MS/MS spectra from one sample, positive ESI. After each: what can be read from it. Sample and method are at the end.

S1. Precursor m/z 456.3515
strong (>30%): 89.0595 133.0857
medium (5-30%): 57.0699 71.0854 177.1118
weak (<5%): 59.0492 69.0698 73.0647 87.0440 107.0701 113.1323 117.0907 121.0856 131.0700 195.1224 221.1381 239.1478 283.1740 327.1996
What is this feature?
Ion C22H50NO8+, likely [M+NH4]+ of C22H46O8; structure open. Class: Organooxygen compounds. Observed at 18.8 min.
Possible structures for C22H46O8 [M+NH4]+ (probability): CCCCCCCCOCCOCCOCCOCCOCCOCCOCCO: 0.47; CCCCC(CC)COCCOCCOCCOCCOCCOCCOCCO: 0.09; not listed: 0.44

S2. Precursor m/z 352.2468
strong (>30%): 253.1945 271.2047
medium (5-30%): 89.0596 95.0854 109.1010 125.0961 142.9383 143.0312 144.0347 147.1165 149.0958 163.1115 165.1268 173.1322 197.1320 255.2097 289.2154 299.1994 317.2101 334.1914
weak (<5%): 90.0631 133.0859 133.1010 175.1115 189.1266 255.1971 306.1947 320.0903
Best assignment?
Ion C20H34NO4+, likely [M+NH4]+ of C20H30O4; structure open. Observed at 18.8 min.

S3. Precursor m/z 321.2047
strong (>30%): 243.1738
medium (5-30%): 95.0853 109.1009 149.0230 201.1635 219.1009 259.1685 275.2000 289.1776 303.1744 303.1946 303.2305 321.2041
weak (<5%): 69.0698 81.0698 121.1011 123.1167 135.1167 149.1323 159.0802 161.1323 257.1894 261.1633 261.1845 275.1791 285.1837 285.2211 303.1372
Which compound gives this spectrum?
Ion C19H29O4+, likely [M+H]+ of C19H28O4; structure open. Observed at 18.8 min.

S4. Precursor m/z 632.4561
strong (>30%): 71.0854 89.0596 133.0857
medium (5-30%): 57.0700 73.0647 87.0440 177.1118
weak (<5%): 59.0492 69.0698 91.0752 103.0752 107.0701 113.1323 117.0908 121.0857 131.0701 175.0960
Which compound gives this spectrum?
Ion C30H66NO12+, likely [M+NH4]+ of C30H62O12; structure open. Class: Organooxygen compounds. Observed at 18.8 min.
Possible structures for C30H62O12 [M+NH4]+ (probability): CCCCCCCCOCCOCCOCCOCCOCCOCCOCCOCCOCCOCCOCCO: 0.43; not listed: 0.57

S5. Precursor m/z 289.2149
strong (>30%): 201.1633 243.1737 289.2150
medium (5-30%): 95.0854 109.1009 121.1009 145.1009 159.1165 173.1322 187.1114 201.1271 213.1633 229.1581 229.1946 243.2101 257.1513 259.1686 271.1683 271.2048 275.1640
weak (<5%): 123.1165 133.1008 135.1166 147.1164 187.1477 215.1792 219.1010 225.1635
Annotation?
Ion formula C19H29O2+; adduct and structure open. Observed at 18.9 min.

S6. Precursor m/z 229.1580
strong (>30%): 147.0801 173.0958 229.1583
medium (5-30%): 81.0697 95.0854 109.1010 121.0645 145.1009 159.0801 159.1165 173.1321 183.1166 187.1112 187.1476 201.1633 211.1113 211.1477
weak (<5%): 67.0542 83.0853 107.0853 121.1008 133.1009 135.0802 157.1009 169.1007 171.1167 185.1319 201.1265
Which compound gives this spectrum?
Ion formula C16H21O+; adduct and structure open. Observed at 18.9 min.

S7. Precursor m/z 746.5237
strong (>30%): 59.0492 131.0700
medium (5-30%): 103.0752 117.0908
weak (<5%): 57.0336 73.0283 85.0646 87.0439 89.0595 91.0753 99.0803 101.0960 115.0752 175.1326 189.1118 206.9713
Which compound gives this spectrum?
Ion C36H76NO14+, likely [M+NH4]+ of C36H72O14; structure open. Class: Organooxygen compounds. Observed at 18.9 min.
Possible structures for C36H72O14 [M+NH4]+ (probability): CC(O)COC(C)COC(C)COC(C)COC(C)COC(C)COC(C)COC(C)COC(C)COC(C)COC(C)COCCC(=O)O: 0.16; not listed: 0.84

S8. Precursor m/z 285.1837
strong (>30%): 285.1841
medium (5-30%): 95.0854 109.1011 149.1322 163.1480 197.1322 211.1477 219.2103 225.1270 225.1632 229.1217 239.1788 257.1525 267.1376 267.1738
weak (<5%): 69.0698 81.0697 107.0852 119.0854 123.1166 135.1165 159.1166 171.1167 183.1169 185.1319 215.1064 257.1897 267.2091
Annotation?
Ion formula C19H25O2+; adduct and structure open. Observed at 19.0 min.

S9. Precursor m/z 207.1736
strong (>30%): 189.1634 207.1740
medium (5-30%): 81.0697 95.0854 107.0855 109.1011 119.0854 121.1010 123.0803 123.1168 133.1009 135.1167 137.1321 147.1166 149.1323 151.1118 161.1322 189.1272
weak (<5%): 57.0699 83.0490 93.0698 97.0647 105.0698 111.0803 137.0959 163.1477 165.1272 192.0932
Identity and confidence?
Ion formula C14H23O+; adduct and structure open. Observed at 19.1 min.

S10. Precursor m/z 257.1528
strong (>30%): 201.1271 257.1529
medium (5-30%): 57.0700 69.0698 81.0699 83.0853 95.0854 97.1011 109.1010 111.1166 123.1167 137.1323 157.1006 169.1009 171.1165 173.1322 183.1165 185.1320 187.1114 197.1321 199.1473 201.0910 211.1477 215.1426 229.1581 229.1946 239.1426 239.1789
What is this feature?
Ion formula C17H21O2+; adduct and structure open. Observed at 19.1 min.

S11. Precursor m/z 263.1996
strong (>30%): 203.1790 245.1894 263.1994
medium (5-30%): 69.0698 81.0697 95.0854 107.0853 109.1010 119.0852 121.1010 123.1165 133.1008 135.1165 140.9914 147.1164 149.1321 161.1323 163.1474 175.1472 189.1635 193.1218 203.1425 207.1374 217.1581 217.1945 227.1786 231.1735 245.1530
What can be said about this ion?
Ion formula C17H27O2+; adduct and structure open. Observed at 19.2 min.

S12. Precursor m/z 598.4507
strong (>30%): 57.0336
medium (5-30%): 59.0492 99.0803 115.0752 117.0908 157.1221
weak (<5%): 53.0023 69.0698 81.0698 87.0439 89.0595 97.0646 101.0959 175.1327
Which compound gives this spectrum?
Ion C30H64NO10+, likely [M+NH4]+ of C30H60O10; structure open. Class: Organooxygen compounds. Observed at 19.3 min.
Possible structures for C30H60O10 [M+NH4]+ (probability): C=CCOCC(C)OCC(C)OCC(C)OCC(C)OCC(C)OCC(C)OCC(C)OCC(C)OCC(C)O (in silico): 0.18; C=CCOC(C)COC(C)COC(C)COC(C)COC(C)COC(C)COC(C)COC(C)COC(C)CO (in silico): 0.05; not listed: 0.77

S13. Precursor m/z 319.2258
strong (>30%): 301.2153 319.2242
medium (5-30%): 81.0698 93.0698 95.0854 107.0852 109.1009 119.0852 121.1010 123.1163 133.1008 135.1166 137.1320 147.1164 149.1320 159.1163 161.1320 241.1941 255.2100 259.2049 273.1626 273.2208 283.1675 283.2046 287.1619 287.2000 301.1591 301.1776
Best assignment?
Ion formula C20H31O3+; adduct and structure open. Observed at 19.3 min.

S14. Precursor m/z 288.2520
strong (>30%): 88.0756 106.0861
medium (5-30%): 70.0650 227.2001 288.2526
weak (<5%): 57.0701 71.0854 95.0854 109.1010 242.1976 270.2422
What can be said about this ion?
Neutral formula C16H33NO3 ([M+H]+); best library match Lauryl diethanolamide, SMILES CCCCCCCCCCCC(=O)N(CCO)CCO. Chain isomers are possible. Belongs to Lipids and lipid-like molecules / Fatty Acyls. Observed at 19.3 min.

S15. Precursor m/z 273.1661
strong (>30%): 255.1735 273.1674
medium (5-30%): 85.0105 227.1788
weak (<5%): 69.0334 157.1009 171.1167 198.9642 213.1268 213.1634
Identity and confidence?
Unknown. Observed at 19.3 min.

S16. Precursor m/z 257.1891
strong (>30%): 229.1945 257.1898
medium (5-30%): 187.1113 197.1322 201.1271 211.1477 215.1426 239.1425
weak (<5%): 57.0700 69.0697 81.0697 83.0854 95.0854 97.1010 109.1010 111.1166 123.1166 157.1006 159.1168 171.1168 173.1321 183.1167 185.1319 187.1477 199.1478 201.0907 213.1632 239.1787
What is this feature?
Ion formula C18H25O+; adduct and structure open. Observed at 19.3 min.

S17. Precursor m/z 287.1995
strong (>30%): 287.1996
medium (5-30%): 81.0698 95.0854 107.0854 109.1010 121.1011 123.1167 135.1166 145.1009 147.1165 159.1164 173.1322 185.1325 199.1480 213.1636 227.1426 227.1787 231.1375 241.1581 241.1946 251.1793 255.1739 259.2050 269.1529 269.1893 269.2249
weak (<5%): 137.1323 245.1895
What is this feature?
Ion formula C19H27O2+; adduct and structure open. Observed at 19.4 min.

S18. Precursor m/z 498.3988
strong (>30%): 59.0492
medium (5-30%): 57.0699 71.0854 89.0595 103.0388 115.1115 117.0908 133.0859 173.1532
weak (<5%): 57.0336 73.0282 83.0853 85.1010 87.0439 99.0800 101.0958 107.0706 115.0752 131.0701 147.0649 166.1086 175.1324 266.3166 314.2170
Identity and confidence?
Ion C25H56NO8+, likely [M+NH4]+ of C25H52O8; structure open. Class: Organooxygen compounds. Observed at 19.5 min.
Possible structures for C25H52O8 [M+NH4]+ (probability): CCCCOCC(C)OCC(C)OCC(C)OCC(C)OCC(C)OCC(C)OCC(C)O: 0.36; CCCCOC(C)COC(C)COC(C)COC(C)COC(C)COC(C)COC(C)CO: 0.07; CCC(C)OCC(C)OCC(C)OCC(C)OCC(C)OCC(C)OCC(C)OCC(C)O: 0.05; CC(C)COC(C)COC(C)COC(C)COC(C)COC(C)COC(C)COC(C)CO: 0.04; not listed: 0.48

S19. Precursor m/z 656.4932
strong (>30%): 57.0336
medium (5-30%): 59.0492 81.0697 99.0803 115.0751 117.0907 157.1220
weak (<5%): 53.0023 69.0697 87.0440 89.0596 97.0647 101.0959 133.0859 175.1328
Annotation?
Ion C33H70NO11+, likely [M+NH4]+ of C33H66O11; structure open. Class: Organooxygen compounds. Observed at 19.5 min.
Possible structures for C33H66O11 [M+NH4]+ (probability): C=CCOCC(C)OCC(C)OCC(C)OCC(C)OCC(C)OCC(C)OCC(C)OCC(C)OCC(C)OCC(C)O (in silico): 0.10; C=CCOC(C)COC(C)COC(C)COC(C)COC(C)COC(C)COC(C)COC(C)COC(C)COC(C)CO (in silico): 0.08; CCC(C)(C)C(=O)OCC(C)OCC(C)OCC(C)OCC(C)OCC(C)OCC(C)OCC(C)OCC(C)OCC(C)O: 0.03; C=CCOCCCOCCCOCCCOCCCOCCCOCCCOCCCOCCCOCCCOCC(C)O: 0.03; not listed: 0.76

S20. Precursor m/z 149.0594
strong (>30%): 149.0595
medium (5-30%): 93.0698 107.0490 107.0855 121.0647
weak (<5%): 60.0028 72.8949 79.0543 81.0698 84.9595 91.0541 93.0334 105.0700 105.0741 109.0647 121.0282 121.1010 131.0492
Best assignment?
Ion formula C9H9O2+; adduct and structure open. Observed at 19.6 min.

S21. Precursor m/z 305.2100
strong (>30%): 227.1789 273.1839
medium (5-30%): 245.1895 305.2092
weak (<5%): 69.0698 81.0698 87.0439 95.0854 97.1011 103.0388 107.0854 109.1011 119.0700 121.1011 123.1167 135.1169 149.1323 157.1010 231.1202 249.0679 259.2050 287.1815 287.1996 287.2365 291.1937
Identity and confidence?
Ion formula C19H29O3+; adduct and structure open. Observed at 19.6 min.

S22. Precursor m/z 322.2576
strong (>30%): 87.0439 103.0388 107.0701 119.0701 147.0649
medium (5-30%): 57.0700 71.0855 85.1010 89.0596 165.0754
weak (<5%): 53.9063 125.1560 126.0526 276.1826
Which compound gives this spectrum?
Ion C16H36NO5+, likely [M+NH4]+ of C16H32O5; structure open. Observed at 19.7 min.
Possible structures for C16H32O5 [M+NH4]+ (probability): 2-[2-(2-decoxyethoxy)ethoxy]acetic acid, CCCCCCCCCCOCCOCCOCC(=O)O (in silico): 0.13; not listed: 0.87

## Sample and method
Acquired on: Q Exactive HF
Study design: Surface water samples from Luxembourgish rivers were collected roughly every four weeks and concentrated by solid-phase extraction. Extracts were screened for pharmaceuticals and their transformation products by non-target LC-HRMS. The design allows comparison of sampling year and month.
Method: LC-HRMS Q Exactive HF, positive mode
Extract: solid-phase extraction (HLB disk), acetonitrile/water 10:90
Setting: river, Luxembourg monitoring
Material: river surface water
Dataset: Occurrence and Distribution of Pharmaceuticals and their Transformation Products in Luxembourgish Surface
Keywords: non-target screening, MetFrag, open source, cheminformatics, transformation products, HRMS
